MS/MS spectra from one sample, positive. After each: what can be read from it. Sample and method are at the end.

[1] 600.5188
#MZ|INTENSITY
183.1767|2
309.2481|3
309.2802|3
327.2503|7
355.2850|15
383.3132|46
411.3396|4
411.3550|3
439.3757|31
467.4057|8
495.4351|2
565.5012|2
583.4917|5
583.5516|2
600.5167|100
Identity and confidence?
Lipid: TG 32:0 (C35H66O6, [M+NH4]+). It comes off at 469 s.
Fragment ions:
309.2802 C20H37O2+
355.2850 C21H39O4+
383.3132 C23H43O4+
439.3757 C27H51O4+
583.4917 C35H67O6+ loss of NH3
600.5167 C35H70NO6+ (precursor)

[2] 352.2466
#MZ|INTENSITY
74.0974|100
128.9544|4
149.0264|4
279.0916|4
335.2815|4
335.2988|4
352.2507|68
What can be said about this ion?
Not annotated. It comes off at 143 s.

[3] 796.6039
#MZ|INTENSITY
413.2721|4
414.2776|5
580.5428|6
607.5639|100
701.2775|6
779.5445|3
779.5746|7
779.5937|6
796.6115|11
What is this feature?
Lipid: PG 36:0 (C42H83O10P, [M+NH4]+). It comes off at 417 s.
Fragment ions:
580.5428 C40H70NO+
607.5639 C39H75O4+
779.5746 C42H84O10P+ loss of NH3
796.6115 C42H87NO10P+ (precursor)

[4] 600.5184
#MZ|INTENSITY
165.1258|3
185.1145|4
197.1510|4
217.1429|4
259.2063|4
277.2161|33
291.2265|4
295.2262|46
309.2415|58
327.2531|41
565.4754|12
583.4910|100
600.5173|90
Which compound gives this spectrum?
Ion C35H70NO6+, likely [M+NH4]+ of C35H66O6; structure open. Estimated probability 0.74. It comes off at 368 s.
Fragment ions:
277.2161 C18H29O2+
295.2262 C18H31O3+
309.2415 C19H33O3+
327.2531 C19H35O4+
583.4910 C35H67O6+ loss of NH3
600.5173 C35H70NO6+ (precursor)

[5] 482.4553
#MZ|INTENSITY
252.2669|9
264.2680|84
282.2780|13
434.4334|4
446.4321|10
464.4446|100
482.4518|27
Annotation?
Cer 18:1;O2/12:0, C30H59NO3, [M+H]+; ceramide by its class-specific fragments. Double-bond positions are not determined. It comes off at 332 s.
Fragment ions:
252.2669 C17H34N+
264.2680 C18H34N+
282.2780 C18H36NO+
434.4334 C29H56NO+ loss of CH4O2
464.4446 C30H58NO2+ loss of H2O
482.4518 C30H60NO3+ (precursor)

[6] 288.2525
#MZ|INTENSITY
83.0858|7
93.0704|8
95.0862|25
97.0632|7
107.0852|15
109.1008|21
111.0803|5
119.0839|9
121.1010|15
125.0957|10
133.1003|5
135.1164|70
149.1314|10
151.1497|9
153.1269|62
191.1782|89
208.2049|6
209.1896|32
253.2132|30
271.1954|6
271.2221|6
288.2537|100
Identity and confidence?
Ion formula C16H34NO3+; adduct and structure open. Estimated probability 0.95. It comes off at 52 s.
Fragment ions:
83.0858 C6H11+
93.0704 C7H9+
95.0862 C7H11+
107.0852 C8H11+
109.1008 C8H13+
111.0803 C7H11O+
121.1010 C9H13+
125.0957 C8H13O+
133.1003 C10H13+
135.1164 C10H15+
149.1314 C11H17+
153.1269 C10H17O+
191.1782 C14H23+ loss of C2H11NO3
208.2049 C14H26N+ loss of C2H8O3
209.1896 C14H25O+ loss of C2H9NO2
288.2537 C16H34NO3+ (precursor)

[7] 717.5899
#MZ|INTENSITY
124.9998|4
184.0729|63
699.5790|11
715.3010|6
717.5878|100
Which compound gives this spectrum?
SM 35:1;O2, C40H81N2O6P, [M+H]+; sphingomyelin by its class-specific fragments. It comes off at 375 s.
Fragment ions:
124.9998 C2H6O4P+
184.0729 C5H15NO4P+
699.5790 C40H80N2O5P+ loss of H2O
717.5878 C40H82N2O6P+ (precursor)

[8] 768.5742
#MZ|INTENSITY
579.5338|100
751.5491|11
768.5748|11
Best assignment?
Ion C40H83NO10P+, likely [M+NH4]+ of C40H79O10P; structure open. Estimated probability 0.98. It comes off at 382 s.
Fragment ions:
579.5338 C37H71O4+
751.5491 C40H80O10P+ loss of NH3
768.5748 C40H83NO10P+ (precursor)

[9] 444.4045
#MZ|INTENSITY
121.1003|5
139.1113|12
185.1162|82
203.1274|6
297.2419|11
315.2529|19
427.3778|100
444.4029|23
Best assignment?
Ion formula C26H54NO4+; adduct and structure open. Class: Fatty Acyls. Estimated probability 1.00. It comes off at 324 s.
Fragment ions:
121.1003 C9H13+
139.1113 C9H15O+
185.1162 C10H17O3+
203.1274 C10H19O4+
315.2529 C18H35O4+
427.3778 C26H51O4+ loss of NH3
444.4029 C26H54NO4+ (precursor)

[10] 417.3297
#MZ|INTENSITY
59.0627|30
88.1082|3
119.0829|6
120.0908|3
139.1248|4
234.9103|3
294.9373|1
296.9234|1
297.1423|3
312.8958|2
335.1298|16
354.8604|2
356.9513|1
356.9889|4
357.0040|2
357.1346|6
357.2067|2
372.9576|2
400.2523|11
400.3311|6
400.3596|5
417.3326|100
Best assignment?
No confident match or formula. It comes off at 54 s.

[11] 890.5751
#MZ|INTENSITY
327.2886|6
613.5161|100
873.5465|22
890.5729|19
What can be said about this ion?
Ion C46H85NO13P+, likely [M+NH4]+ of C46H81O13P; structure open. Estimated probability 0.99. It comes off at 331 s.
Fragment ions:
327.2886 C20H39O3+
613.5161 C40H69O4+
873.5465 C46H82O13P+ loss of NH3
890.5729 C46H85NO13P+ (precursor)

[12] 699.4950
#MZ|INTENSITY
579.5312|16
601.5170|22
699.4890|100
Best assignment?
Ion C37H73NaO8P+, likely [M+Na]+ of C37H73O8P; structure open. Estimated probability 0.99. It comes off at 464 s.
Fragment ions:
579.5312 C35H72NaO4+
601.5170 C37H70NaO4+ loss of H3PO4
699.4890 C37H73NaO8P+ (precursor)

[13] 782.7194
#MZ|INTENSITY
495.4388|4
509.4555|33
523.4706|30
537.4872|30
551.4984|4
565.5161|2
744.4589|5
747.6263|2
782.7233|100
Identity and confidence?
[M+NH4]+ of TG 45:0, C48H92O6 (rule-based lipid annotation). Only the total of carbons and double bonds is known. It comes off at 612 s.
Fragment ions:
495.4388 C31H59O4+
509.4555 C32H61O4+
523.4706 C33H63O4+
537.4872 C34H65O4+
565.5161 C36H69O4+
782.7233 C48H96NO6+ (precursor)

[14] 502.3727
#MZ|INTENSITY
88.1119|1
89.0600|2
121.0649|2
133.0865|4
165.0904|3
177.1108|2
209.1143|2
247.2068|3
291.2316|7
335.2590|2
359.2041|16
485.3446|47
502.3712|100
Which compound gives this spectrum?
Ion C27H52NO7+, likely [M+NH4]+ of C27H48O7; structure open. Estimated probability 0.90. It comes off at 92 s.
Ranked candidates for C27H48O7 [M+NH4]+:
CCCCCCC(C)(C)c1ccc(OCCOCCOCCOCCOCCOCCO)cc1 13%
CCCCCCCCCc1ccc(OCCOCCOCCOCCOCCOCCO)cc1 12%
not listed 75%
Fragment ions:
121.0649 C8H9O+
165.0904 C10H13O2+
247.2068 C17H27O+
359.2041 C18H31O7+
485.3446 C27H49O7+ loss of NH3
502.3712 C27H52NO7+ (precursor)

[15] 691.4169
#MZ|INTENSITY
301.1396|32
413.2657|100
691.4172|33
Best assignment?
Ion formula C40H60NaO8+; adduct and structure open. Estimated probability 0.93. It comes off at 477 s.
Fragment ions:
301.1396 C16H22NaO4+
691.4172 C40H60NaO8+ (precursor)

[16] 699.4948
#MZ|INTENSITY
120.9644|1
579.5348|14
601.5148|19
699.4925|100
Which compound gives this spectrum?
Ion C37H73NaO8P+, likely [M+Na]+ of C37H73O8P; structure open. Estimated probability 0.99. It comes off at 412 s.
Fragment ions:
579.5348 C35H72NaO4+
601.5148 C37H70NaO4+ loss of H3PO4
699.4925 C37H73NaO8P+ (precursor)

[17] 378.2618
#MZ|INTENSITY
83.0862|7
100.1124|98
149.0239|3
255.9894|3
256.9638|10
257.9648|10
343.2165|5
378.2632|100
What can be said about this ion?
Ion C22H36NO4+, likely [M+H]+ of C22H35NO4; structure open. Estimated probability 0.92. It comes off at 291 s.
Fragment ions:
83.0862 C6H11+
100.1124 C6H14N+
378.2632 C22H36NO4+ (precursor)

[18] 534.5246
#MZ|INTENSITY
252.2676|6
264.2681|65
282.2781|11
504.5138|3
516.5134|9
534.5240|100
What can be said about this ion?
Ion formula C35H68NO2+; adduct and structure open. Estimated probability 1.00. It comes off at 427 s.
Fragment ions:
252.2676 C17H34N+
264.2681 C18H34N+
282.2781 C18H36NO+
504.5138 C34H66NO+ loss of CH2O
516.5134 C35H66NO+ loss of H2O
534.5240 C35H68NO2+ (precursor)

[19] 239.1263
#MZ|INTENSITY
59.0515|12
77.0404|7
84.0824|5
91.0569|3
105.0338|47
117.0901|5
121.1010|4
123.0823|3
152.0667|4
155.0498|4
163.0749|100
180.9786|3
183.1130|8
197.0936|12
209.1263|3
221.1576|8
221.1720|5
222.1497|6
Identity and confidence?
Ion C13H19O4+, likely [M+H]+ of C13H18O4; structure open. Estimated probability 0.95. It comes off at 393 s.
Ranked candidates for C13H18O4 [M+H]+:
1-(2-hydroxypropoxy)propan-2-yl benzoate, CC(O)COCC(C)OC(=O)c1ccccc1 9%
1-(1-hydroxypropan-2-yloxy)propan-2-yl benzoate, CC(CO)OCC(C)OC(=O)c1ccccc1 5%
2-(2-hydroxypropoxy)propyl benzoate, CC(O)COC(C)COC(=O)c1ccccc1 3%
3-(3-hydroxypropoxy)propyl benzoate, O=C(OCCCOCCCO)c1ccccc1 3%
not listed 80%
Fragment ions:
105.0338 C7H5O+
117.0901 C6H13O2+
163.0749 C10H11O2+ loss of C3H8O2

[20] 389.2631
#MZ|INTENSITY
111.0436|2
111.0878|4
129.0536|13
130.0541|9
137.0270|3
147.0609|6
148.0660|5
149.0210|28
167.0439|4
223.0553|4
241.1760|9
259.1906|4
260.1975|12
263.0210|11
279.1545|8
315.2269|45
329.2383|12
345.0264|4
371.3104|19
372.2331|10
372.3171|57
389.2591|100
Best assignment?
Unknown. It comes off at 193 s.

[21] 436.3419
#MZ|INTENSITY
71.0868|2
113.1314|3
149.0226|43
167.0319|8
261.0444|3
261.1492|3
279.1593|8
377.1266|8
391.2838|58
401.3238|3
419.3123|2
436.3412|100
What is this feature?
Ion C26H46NO4+, likely [M+NH4]+ of C26H42O4; structure open. Estimated probability 0.93. It comes off at 175 s.
Fragment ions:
113.1314 C8H17+
149.0226 C8H5O3+
279.1593 C16H23O4+
391.2838 C24H39O4+ loss of C2H7N
436.3412 C26H46NO4+ (precursor)

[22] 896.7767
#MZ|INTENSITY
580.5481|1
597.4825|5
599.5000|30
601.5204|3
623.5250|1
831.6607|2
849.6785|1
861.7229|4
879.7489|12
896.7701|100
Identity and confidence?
Ion C57H102NO6+, likely [M+NH4]+ of C57H98O6; structure open. Estimated probability 0.96. It comes off at 607 s.
Fragment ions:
599.5000 C39H67O4+
601.5204 C39H69O4+
896.7701 C57H102NO6+ (precursor)

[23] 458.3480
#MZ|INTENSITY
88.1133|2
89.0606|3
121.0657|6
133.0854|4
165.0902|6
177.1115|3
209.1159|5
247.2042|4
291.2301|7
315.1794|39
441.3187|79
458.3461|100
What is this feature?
Ion C25H48NO6+, likely [M+NH4]+ of C25H44O6; structure open. Estimated probability 0.98. It comes off at 90 s.
Ranked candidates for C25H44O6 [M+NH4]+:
CCCCCCC(C)(C)c1ccc(OCCOCCOCCOCCOCCO)cc1 50%
CCCCCCCCCc1ccc(OCCOCCOCCOCCOCCO)cc1 6%
CCC(C)CCC(CC)c1ccc(OCCOCCOCCOCCOCCO)cc1 4%
CCCCCC(C)(CC)c1ccc(OCCOCCOCCOCCOCCO)cc1 4%
not listed 36%
Fragment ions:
165.0902 C10H13O2+
209.1159 C12H17O3+
247.2042 C17H27O+
315.1794 C16H27O6+
441.3187 C25H45O6+ loss of NH3
458.3461 C25H48NO6+ (precursor)

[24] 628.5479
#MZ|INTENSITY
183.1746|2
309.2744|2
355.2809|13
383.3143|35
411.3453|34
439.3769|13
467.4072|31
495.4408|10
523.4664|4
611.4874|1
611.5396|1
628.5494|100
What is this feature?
Lipid: TG 34:0 (C37H70O6, [M+NH4]+). It comes off at 500 s.
Fragment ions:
183.1746 C12H23O+
383.3143 C23H43O4+
411.3453 C25H47O4+
439.3769 C27H51O4+
467.4072 C29H55O4+
495.4408 C31H59O4+
628.5494 C37H74NO6+ (precursor)

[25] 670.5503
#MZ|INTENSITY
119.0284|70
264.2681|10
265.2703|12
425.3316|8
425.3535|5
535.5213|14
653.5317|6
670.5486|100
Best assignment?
Not annotated. It comes off at 432 s.

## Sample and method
Run type: standard
Material: lipid standards
Method: positive mode QTOF
Project: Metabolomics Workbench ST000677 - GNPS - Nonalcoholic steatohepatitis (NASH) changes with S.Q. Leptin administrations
Keywords: Metabolomics Workbench, ST000677, MS analysis
Accession: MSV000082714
